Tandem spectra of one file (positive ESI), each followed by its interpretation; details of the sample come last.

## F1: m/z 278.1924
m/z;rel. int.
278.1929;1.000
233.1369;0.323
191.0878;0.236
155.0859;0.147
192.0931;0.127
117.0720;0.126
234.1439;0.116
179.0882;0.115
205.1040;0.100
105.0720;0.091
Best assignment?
The ion is C20H24N+. RT 556 s.
Peak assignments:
  278.1929: precursor
  233.1369: C18H17+ (C2H7N lost)
  205.1040: C16H13+ (C4H11N lost)
  191.0878: C15H11+ (C5H13N lost)
  179.0882: C14H11+ (C6H13N lost)
  155.0859: C12H11+ (C8H13N lost)
  117.0720: C9H9+ (C11H15N lost)
  105.0720: C8H9+ (C12H15N lost)

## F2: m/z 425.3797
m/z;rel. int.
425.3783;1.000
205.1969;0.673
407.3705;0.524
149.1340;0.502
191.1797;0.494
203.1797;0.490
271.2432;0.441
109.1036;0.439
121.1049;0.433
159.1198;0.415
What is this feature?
The ion is C30H49O+. RT 499 s.
Peak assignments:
  425.3783: precursor
  407.3705: C30H47+ (H2O lost)
  271.2432: C20H31+ (C10H18O lost)
  205.1969: C15H25+
  203.1797: C15H23+
  191.1797: C14H23+
  159.1198: C12H15+
  149.1340: C11H17+
  109.1036: C8H13+

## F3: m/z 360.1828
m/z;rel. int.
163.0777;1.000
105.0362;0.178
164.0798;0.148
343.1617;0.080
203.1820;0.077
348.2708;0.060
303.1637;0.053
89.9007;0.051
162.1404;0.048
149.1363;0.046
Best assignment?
The ion is C20H26NO5+. RT 463 s.
Peak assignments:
  303.1637: C18H23O4+ (C2H3NO lost)
  203.1820: C15H23+ (C5H3NO5 lost)
  163.0777: C10H11O2+ (C10H15NO3 lost)

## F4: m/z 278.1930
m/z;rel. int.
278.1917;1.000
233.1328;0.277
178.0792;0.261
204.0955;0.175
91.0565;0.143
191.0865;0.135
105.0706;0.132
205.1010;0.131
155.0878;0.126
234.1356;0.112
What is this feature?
The ion is C20H24N+. RT 545 s.
Peak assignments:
  278.1917: precursor
  233.1328: C18H17+ (C2H7N lost)
  205.1010: C16H13+ (C4H11N lost)
  191.0865: C15H11+ (C5H13N lost)
  155.0878: C12H11+ (C8H13N lost)
  105.0706: C8H9+ (C12H15N lost)
  91.0565: C7H7+ (C13H17N lost)

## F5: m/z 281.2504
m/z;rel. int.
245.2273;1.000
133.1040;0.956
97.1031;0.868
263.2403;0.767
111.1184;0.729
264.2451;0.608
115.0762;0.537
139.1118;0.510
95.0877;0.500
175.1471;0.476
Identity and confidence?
The ion is C18H33O2+. RT 444 s.
Peak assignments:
  263.2403: C18H31O+ (H2O lost)
  245.2273: C18H29+ (2 H2O lost)
  139.1118: C9H15O+ (C9H18O lost)
  133.1040: C10H13+ (C8H20O2 lost)
  115.0762: C6H11O2+ (C12H22 lost)
  111.1184: C8H15+ (C10H18O2 lost)
  97.1031: C7H13+ (C11H20O2 lost)
  95.0877: C7H11+ (C11H22O2 lost)

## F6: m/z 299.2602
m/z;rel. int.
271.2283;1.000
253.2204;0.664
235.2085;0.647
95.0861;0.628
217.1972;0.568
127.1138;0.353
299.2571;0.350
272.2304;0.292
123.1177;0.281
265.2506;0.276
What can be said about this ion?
The ion is C18H35O3+. RT 437 s.
Peak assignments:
  299.2571: precursor
  271.2283: C16H31O3+ (C2H4 lost)
  253.2204: C16H29O2+ (C2H6O lost)
  235.2085: C16H27O+ (C2H8O2 lost)
  217.1972: C16H25+ (C2H10O3 lost)
  127.1138: C8H15O+ (C10H20O2 lost)
  123.1177: C9H15+ (C9H20O3 lost)
  95.0861: C7H11+
Structure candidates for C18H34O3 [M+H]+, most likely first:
  methyl 2-tetradecyloxirane-2-carboxylate, CCCCCCCCCCCCCCC1(C(=O)OC)CO1, p=0.05
  ethyl 13-oxohexadecanoate, CCCC(=O)CCCCCCCCCCCC(=O)OCC, p=0.03
  10-Oxooctadecanoic acid, CCCCCCCCC(=O)CCCCCCCCC(=O)O, p=0.03
  other, p=0.89

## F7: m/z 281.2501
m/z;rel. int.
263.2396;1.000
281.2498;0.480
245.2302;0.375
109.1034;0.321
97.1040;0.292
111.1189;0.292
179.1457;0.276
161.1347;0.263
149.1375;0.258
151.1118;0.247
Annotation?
The ion is C18H33O2+. RT 449 s.
Peak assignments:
  281.2498: precursor
  263.2396: C18H31O+ (H2O lost)
  245.2302: C18H29+ (2 H2O lost)
  179.1457: C12H19O+ (C6H14O lost)
  151.1118: C10H15O+ (C8H18O lost)
  111.1189: C8H15+ (C10H18O2 lost)
  109.1034: C8H13+ (C10H20O2 lost)

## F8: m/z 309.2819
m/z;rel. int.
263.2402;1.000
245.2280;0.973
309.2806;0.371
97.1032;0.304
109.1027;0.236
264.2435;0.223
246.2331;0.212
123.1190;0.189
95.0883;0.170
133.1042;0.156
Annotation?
The ion is C20H37O2+. Class: Fatty Acyls. RT 441 s.
Peak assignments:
  309.2806: precursor
  263.2402: C18H31O+ (C2H6O lost)
  245.2280: C18H29+ (C2H8O2 lost)
  123.1190: C9H15+ (C11H22O2 lost)
  109.1027: C8H13+
  97.1032: C7H13+

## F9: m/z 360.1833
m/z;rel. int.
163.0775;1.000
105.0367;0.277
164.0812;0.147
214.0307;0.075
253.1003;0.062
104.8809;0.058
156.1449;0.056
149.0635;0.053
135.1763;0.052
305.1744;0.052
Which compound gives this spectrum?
The ion is C20H26NO5+. RT 538 s.
Peak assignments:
  305.1744: C18H25O4+ (C2HNO lost)
  163.0775: C10H11O2+ (C10H15NO3 lost)

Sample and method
Organism or sample type: Homo sapiens
Mass spectrometer: maXis
Preparation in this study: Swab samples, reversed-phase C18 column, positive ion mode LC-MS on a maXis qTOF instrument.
Method: C18 column, positive mode, maXis
Material: swab, ear
Study: Surferbiome Morocco
